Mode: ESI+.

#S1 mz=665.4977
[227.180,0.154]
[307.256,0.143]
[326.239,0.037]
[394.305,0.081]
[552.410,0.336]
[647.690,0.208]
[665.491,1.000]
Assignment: Not annotated. Retention time: 7.5 min.

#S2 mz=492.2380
[105.071,0.198] "C8H9+"
[107.050,0.204] "C7H7O+"
[133.066,0.247] "C9H9O+"
[145.065,0.266] "C10H9O+"
[147.080,0.145] "C10H11O+"
[159.082,0.107] "C11H11O+"
[163.075,0.513] "C10H11O2+"
[171.084,0.106]
[189.093,0.141] "C12H13O2+"
[221.097,0.115] "C16H13O+"
[237.119,0.179]
[325.149,0.115]
[457.186,0.151]
[492.238,1.000] "precursor"
Assignment: Composition C29H34NO6+; not identified further. Retention time: 6.9 min.

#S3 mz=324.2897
[57.072,0.152]
[67.056,0.302]
[69.072,0.133]
[79.055,0.117] "C6H7+"
[81.071,0.624] "C6H9+"
[95.086,0.532] "C7H11+"
[109.101,0.282] "C8H13+"
[123.116,0.161] "C9H15+"
[127.112,0.121] "C8H15O+"
[135.117,0.097] "C10H15+"
[147.117,0.154] "C11H15+"
[289.252,0.155] "C20H33O+ (H2O + NH3 lost)"
[307.264,1.000] "C20H35O2+ (NH3 lost)"
[324.289,0.232] "precursor"
Assignment: Composition C20H38NO2+; not identified further. Retention time: 7.6 min.

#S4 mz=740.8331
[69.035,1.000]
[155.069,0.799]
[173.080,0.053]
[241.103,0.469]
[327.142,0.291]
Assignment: No confident match or formula. Retention time: 7.1 min.

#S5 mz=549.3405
[86.097,0.152] "C5H12N+"
[114.127,0.358] "C7H16N+"
[120.080,1.000] "C8H10N+"
[233.164,0.646] "C14H21N2O+"
[261.160,0.831] "C15H21N2O2+"
[261.196,0.795] "C16H25N2O+"
[289.192,0.786] "C17H25N2O2+"
[329.257,0.120]
[363.203,0.115] "C18H27N4O4+"
[402.270,0.296]
[408.229,0.414] "C24H30N3O3+"
[436.251,0.406]
[521.343,0.331]
[549.338,0.257] "precursor"
Assignment: C32H45N4O4+; most likely C32H44N4O4 as [M+H]+. No structure assigned. Likely class: Carboxylic acids and derivatives. Retention time: 7.7 min.

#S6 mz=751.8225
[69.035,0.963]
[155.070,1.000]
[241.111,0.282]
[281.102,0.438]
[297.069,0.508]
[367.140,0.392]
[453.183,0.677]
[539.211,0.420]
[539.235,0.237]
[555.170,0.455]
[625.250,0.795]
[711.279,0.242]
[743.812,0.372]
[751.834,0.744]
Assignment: Not annotated. Retention time: 7.1 min.

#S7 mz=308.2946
[55.057,0.360]
[67.056,0.587]
[69.071,0.653] "C5H9+"
[79.056,0.279]
[81.071,0.694] "C6H9+"
[83.086,0.363] "C6H11+"
[93.071,0.281] "C7H9+"
[95.087,1.000] "C7H11+"
[97.102,0.296] "C7H13+"
[105.071,0.241] "C8H9+"
[109.103,0.461] "C8H13+"
[273.257,0.309] "C20H33+ (H2O + NH3 lost)"
[291.268,0.482] "C20H35O+ (NH3 lost)"
[308.292,0.389] "precursor"
Assignment: Composition C20H38NO+; not identified further. Retention time: 7.5 min.

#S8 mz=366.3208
[45.036,0.111]
[57.074,0.173]
[71.088,0.364]
[85.099,0.106]
[89.059,0.407]
[105.070,0.118] "C8H9+"
[133.066,0.088]
[133.086,0.235]
[177.112,0.170]
[181.091,0.137]
[195.122,0.125] "C8H19O5+"
[198.041,0.143]
[320.216,0.137]
[349.295,1.000] "C19H41O5+ (NH3 lost)"
Assignment: C19H44NO5+; most likely C19H40O5 as [M+NH4]+. No structure assigned. Likely class: Organooxygen compounds. Retention time: 7.7 min.
Ranked candidates for C19H40O5 [M+NH4]+: 2-[2-[2-(2-undecoxyethoxy)ethoxy]ethoxy]ethanol, CCCCCCCCCCCOCCOCCOCCOCCO: 0.49; 2-[2-[2-[2-(8-methyldecoxy)ethoxy]ethoxy]ethoxy]ethanol, CCC(C)CCCCCCCOCCOCCOCCOCCO: 0.06; 2-[2-[2-[2-(9-methyldecoxy)ethoxy]ethoxy]ethoxy]ethanol, CC(C)CCCCCCCCOCCOCCOCCOCCO: 0.04; 2-[2-[2-[2-(5-methyldecoxy)ethoxy]ethoxy]ethoxy]ethanol, CCCCCC(C)CCCCOCCOCCOCCOCCO: 0.04; 2-[2-[2-[2-(3-methyldecoxy)ethoxy]ethoxy]ethoxy]ethanol, CCCCCCCC(C)CCOCCOCCOCCOCCO: 0.03; not listed: 0.34

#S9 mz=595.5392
[81.071,0.056] "C6H9+"
[95.086,0.078] "C7H11+"
[97.101,0.050] "C7H13+"
[109.100,0.081] "C8H13+"
[155.105,0.050]
[156.137,0.106] "C9H18NO+"
[165.163,0.060] "C12H21+"
[172.132,0.110] "C9H18NO2+"
[179.179,0.062] "C13H23+"
[245.226,0.323] "C18H29+"
[263.236,0.266] "C18H31O+"
[280.262,1.000] "C18H34NO+"
[281.246,0.098] "C18H33O2+"
[298.274,0.583] "C18H36NO2+"
Assignment: Composition C36H71N2O4+; not identified further. Retention time: 7.6 min.

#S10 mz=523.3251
[89.038,0.052] "C7H5+"
[145.029,0.196] "C9H5O2+"
[177.054,1.000] "C10H9O3+"
[210.150,0.034]
[280.253,0.059]
[488.364,0.090]
[488.426,0.052]
[505.310,0.223]
Assignment: Composition C29H47O8+; not identified further. Likely class: Cinnamic acids and derivatives. Retention time: 7.6 min.
Ranked candidates for C29H46O8 [M+H]+: COc1cc(C=CC(=O)OCCCCCCCCCCCCCCCC(=O)OC(CO)CO)ccc1O: 0.15; COc1cc(C=CC(=O)OCCCCCCCCCCCCCCCC(=O)OCC(O)CO)ccc1O (in silico): 0.06; not listed: 0.79

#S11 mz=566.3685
[86.097,0.071] "C5H12N+"
[114.129,0.161] "C7H16N+"
[120.081,0.461] "C8H10N+"
[233.163,0.365]
[261.159,0.333] "C15H21N2O2+"
[261.197,0.387] "C16H25N2O+"
[289.191,0.516] "C17H25N2O2+"
[363.204,0.084] "C18H27N4O4+"
[402.279,0.262]
[408.229,0.313] "C24H30N3O3+"
[436.261,0.337]
[504.326,0.097] "C31H42N3O3+ (CH6N2O lost)"
[521.345,0.397]
[549.341,1.000] "C32H45N4O4+ (NH3 lost)"
Assignment: Composition C32H48N5O4+; not identified further. Likely class: Carboxylic acids and derivatives. Retention time: 7.7 min.

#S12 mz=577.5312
[81.075,0.037]
[86.096,0.077] "C5H12N+"
[95.083,0.101]
[195.111,0.087]
[245.230,0.194]
[263.235,0.334] "C13H31N2O3+"
[280.264,1.000] "C18H34NO+"
[281.273,0.052]
[296.267,0.142]
[333.199,0.151]
[334.211,0.227]
[421.281,0.170]
[560.354,0.147]
Assignment: Composition C36H69N2O3+; not identified further. This ion alone may not settle the call. Retention time: 6.8 min.

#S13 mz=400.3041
[45.037,0.142]
[57.073,0.300]
[89.061,0.225]
[121.064,0.524] "C8H9O+"
[133.087,0.168]
[156.000,0.149]
[158.012,0.133]
[165.088,0.136]
[170.009,0.138]
[254.252,0.127]
[263.252,0.086]
[271.156,1.000] "C14H23O5+"
[277.213,0.088]
[383.271,0.753]
Assignment: Composition C22H42NO5+; not identified further. Retention time: 7.3 min.

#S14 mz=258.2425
[41.043,0.067]
[43.059,0.115]
[44.055,0.100]
[57.073,0.129]
[62.060,0.062] "C2H8NO+"
[71.087,0.066] "C5H11+"
[72.044,0.139] "C3H6NO+"
[212.234,0.147]
[230.248,1.000] "C14H32NO+ (CO lost)"
[240.232,0.376] "C15H30NO+ (H2O lost)"
[242.094,0.045]
[258.242,0.425] "precursor"
Assignment: C15H32NO2+; most likely C15H31NO2 as [M+H]+. No structure assigned. Retention time: 7.5 min.
Ranked candidates for C15H31NO2 [M+H]+: CCCCCCCCCCCCN(C=O)CCO (in silico): 0.20; not listed: 0.80

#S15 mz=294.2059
[67.056,0.100] "C5H7+"
[79.055,0.130] "C6H7+"
[81.072,0.145]
[91.056,0.102]
[93.072,0.091]
[95.085,0.116] "C7H11+"
[105.071,0.122] "C8H9+"
[159.080,0.086] "C11H11O+"
[161.097,1.000] "C11H13O+"
[203.109,0.172]
[221.117,0.162] "C13H17O3+ (C4H11N lost)"
[235.173,0.110]
[277.179,0.111] "C17H25O3+ (NH3 lost)"
[277.217,0.099]
Assignment: Composition C17H28NO3+; not identified further. Retention time: 6.8 min.

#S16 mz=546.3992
[89.061,0.247]
[133.086,0.112]
[147.078,0.124]
[165.096,0.096]
[177.115,0.100]
[209.120,0.116]
[247.207,0.126] "C17H27O+"
[291.232,0.429] "C19H31O2+"
[315.175,0.133]
[335.264,0.177]
[403.234,0.601] "C20H35O8+"
[529.370,0.711] "C29H53O8+ (NH3 lost)"
[534.466,0.099]
[546.404,1.000] "precursor"
Assignment: Composition C29H56NO8+; not identified further. Likely class: Benzene and substituted derivatives. Retention time: 7.6 min.

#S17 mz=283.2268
[57.071,0.286] "C4H9+"
[67.057,0.446]
[69.070,0.297] "C5H9+"
[79.056,0.485] "C6H7+"
[81.071,0.453] "C6H9+"
[83.088,0.268]
[95.086,1.000] "C7H11+"
[97.068,0.207]
[105.069,0.344] "C8H9+"
[107.086,0.261] "C8H11+"
[109.101,0.614] "C8H13+"
[113.096,0.311] "C7H13O+"
[149.130,0.205]
[251.200,0.399] "C16H27O2+ (CH4O lost)"
Assignment: Composition C17H31O3+; not identified further. Retention time: 7.4 min.

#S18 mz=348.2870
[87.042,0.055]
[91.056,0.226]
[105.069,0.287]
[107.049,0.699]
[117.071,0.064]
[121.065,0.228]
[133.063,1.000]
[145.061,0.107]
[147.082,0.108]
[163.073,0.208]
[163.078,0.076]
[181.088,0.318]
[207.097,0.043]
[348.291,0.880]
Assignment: No annotation. Retention time: 7.3 min.

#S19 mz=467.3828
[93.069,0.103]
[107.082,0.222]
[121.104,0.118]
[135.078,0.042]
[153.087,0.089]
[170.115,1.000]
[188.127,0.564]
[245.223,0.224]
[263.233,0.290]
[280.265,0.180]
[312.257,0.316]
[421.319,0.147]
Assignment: Unassigned. Retention time: 7.5 min.

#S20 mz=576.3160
[133.065,0.126] "C9H9O+"
[133.086,0.201]
[161.060,0.530] "C10H9O2+"
[179.069,0.290] "C10H11O3+"
[193.085,1.000] "C11H13O3+"
[233.188,0.183]
[263.124,0.152]
[281.300,0.271]
[291.101,0.227] "C19H15O3+"
[323.127,0.372]
[393.166,0.199]
[425.198,0.321]
[447.257,0.199]
[559.387,0.544]
Assignment: C31H46NO9+; most likely C31H42O9 as [M+NH4]+. No structure assigned. Retention time: 7.2 min.
Ranked candidates for C31H42O9 [M+NH4]+: COc1cc(C(OC)C(COC(=O)CC(C)C)Oc2ccc(C=CCOC(=O)CC(C)C)cc2OC)ccc1O: 0.13; not listed: 0.87

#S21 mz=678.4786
[71.087,0.027]
[85.102,0.022] "C6H13+"
[89.059,0.091] "C4H9O2+"
[121.065,0.023] "C8H9O+"
[133.087,0.117] "C6H13O3+"
[177.114,0.064] "C8H17O4+"
[247.208,0.055] "C17H27O+"
[265.167,0.029]
[291.231,0.108] "C19H31O2+"
[335.254,0.032]
[381.279,0.023]
[535.312,0.061] "C26H47O11+"
[661.458,0.336] "C35H65O11+ (NH3 lost)"
[678.477,1.000] "precursor"
Assignment: C35H68NO11+; most likely C35H64O11 as [M+NH4]+. No structure assigned. Retention time: 7.5 min.
Ranked candidates for C35H64O11 [M+NH4]+: CCCCCCCCCc1ccc(OCCOCCOCCOCCOCCOCCOCCOCCOCCOCCO)cc1: 0.49; CCCCCCCCCc1ccccc1OCCOCCOCCOCCOCCOCCOCCOCCOCCOCCO: 0.09; CCC(C)CCC(CC)c1ccc(OCCOCCOCCOCCOCCOCCOCCOCCOCCOCCO)cc1: 0.04; CC(C)C(C)CC(C)(C)c1ccc(OCCOCCOCCOCCOCCOCCOCCOCCOCCOCCO)cc1: 0.04; not listed: 0.34

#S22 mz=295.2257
[67.056,0.283] "C5H7+"
[79.055,0.473] "C6H7+"
[81.072,0.414]
[91.056,0.440]
[93.070,0.527] "C7H9+"
[95.086,0.687] "C7H11+"
[99.081,0.471] "C6H11O+"
[119.087,0.282] "C9H11+"
[121.098,0.302]
[135.117,0.401] "C10H15+"
[151.113,0.213]
[163.117,0.221]
[179.143,1.000] "C12H19O+"
[277.216,0.621] "C18H29O2+ (H2O lost)"
Assignment: C18H31O3+; most likely C18H30O3 as [M+H]+. No structure assigned. Retention time: 7.2 min.

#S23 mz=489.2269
[81.073,0.069]
[85.031,0.080]
[105.071,1.000] "C8H9+"
[119.050,0.126] "C8H7O+"
[163.078,0.074]
[210.114,0.320]
Assignment: Composition C30H33O6+; not identified further. This ion alone may not settle the call. Retention time: 7.5 min.

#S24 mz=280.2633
[55.056,0.391]
[67.056,0.695]
[69.071,0.552]
[79.056,0.283]
[81.070,0.839] "C6H9+"
[83.086,0.349] "C6H11+"
[91.054,0.295] "C7H7+"
[93.070,0.343] "C7H9+"
[95.086,1.000] "C7H11+"
[109.101,0.513] "C8H13+"
[133.099,0.254]
[245.226,0.496] "C18H29+ (H2O + NH3 lost)"
[263.236,0.547] "C18H31O+ (NH3 lost)"
[280.261,0.279] "precursor"
Assignment: Composition C18H34NO+; not identified further. Likely class: Fatty Acyls. Retention time: 7.6 min.

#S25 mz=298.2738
[55.057,0.363]
[67.056,0.649]
[69.071,0.524] "C5H9+"
[81.071,1.000] "C6H9+"
[83.087,0.397] "C6H11+"
[93.070,0.264] "C7H9+"
[95.086,0.913] "C7H11+"
[97.102,0.312] "C7H13+"
[109.102,0.612] "C8H13+"
[119.086,0.262] "C9H11+"
[133.101,0.335] "C10H13+"
[155.107,0.246] "C9H15O2+"
[245.227,0.423] "C18H29+ (2 H2O + NH3 lost)"
[263.237,0.432] "C18H31O+ (H2O + NH3 lost)"
Assignment: Composition C18H36NO2+; not identified further. Retention time: 7.6 min.

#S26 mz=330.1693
[74.061,0.152]
[79.056,0.201]
[88.076,0.222]
[91.053,0.300] "C7H7+"
[105.071,0.984] "C8H9+"
[107.049,0.746] "C7H7O+"
[115.055,0.219] "C9H7+"
[121.066,0.284] "C8H9O+"
[133.064,1.000] "C9H9O+"
[147.081,0.227] "C10H11O+"
[159.079,0.216]
[163.075,0.567] "C10H11O2+"
[177.093,0.198] "C11H13O2+"
[312.330,0.294]
Assignment: Composition C19H24NO4+; not identified further. Likely class: Benzene and substituted derivatives. Retention time: 7.3 min.

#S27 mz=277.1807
[57.072,0.234]
[129.072,0.235]
[131.086,0.320] "C10H11+"
[133.100,0.182]
[137.060,0.143] "C8H9O2+"
[159.079,0.184]
[159.118,0.192] "C12H15+"
[161.096,0.516] "C11H13O+"
[177.087,0.178]
[179.108,0.398] "C11H15O2+ (C6H10O lost)"
[217.154,0.180]
[221.117,0.857] "C13H17O3+ (C4H8 lost)"
[235.169,1.000] "C15H23O2+ (C2H2O lost)"
[277.179,0.446] "precursor"
Assignment: C17H25O3+; most likely C17H24O3 as [M+H]+. No structure assigned. Retention time: 6.8 min.

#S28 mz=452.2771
[80.051,0.227]
[93.071,0.038]
[194.089,0.036]
[311.258,1.000] "C19H35O3+"
[336.214,0.048]
[452.280,0.139] "precursor"
Assignment: [M+H]+ of LPE 16:1, C21H42NO7P (rule-based lipid annotation). Retention time: 7.5 min.

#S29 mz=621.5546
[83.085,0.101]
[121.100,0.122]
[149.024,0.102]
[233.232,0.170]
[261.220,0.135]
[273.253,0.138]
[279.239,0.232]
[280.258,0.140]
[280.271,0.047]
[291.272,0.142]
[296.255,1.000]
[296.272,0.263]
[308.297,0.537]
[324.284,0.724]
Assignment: Not annotated. Retention time: 7.4 min.

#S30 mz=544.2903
[122.047,0.041]
[137.059,0.347] "C8H9O2+"
[161.059,0.303] "C10H9O2+"
[199.076,0.086] "C13H11O2+"
[231.082,0.176] "C17H11O+"
[248.085,0.042]
[259.074,0.104] "C18H11O2+"
[260.081,0.075]
[263.107,0.089] "C18H15O2+"
[276.082,0.072]
[291.103,1.000] "C19H15O3+"
[323.128,0.860] "C20H19O4+"
[393.170,0.123]
[425.197,0.236] "C25H29O6+"
Assignment: C30H42NO8+; most likely C30H38O8 as [M+NH4]+. No structure assigned. Likely class: 2-arylbenzofuran flavonoids. Retention time: 7.0 min.
Ranked candidates for C30H38O8 [M+NH4]+: COc1cc(C2Oc3c(OC)cc(C=CCOC(=O)CC(C)C)cc3C2COC(=O)CC(C)C)ccc1O: 0.49; not listed: 0.51

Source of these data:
Source given for the study: unidentified soil organisms
Mass spectrometer: TripleTOF 5600
Study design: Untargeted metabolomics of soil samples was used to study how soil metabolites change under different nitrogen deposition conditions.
Material: soil
Method: positive mode, TripleTOF 5600
Title: Nitrogen deposition soil samples
Keywords: untargeted soil metabolomics
Accession: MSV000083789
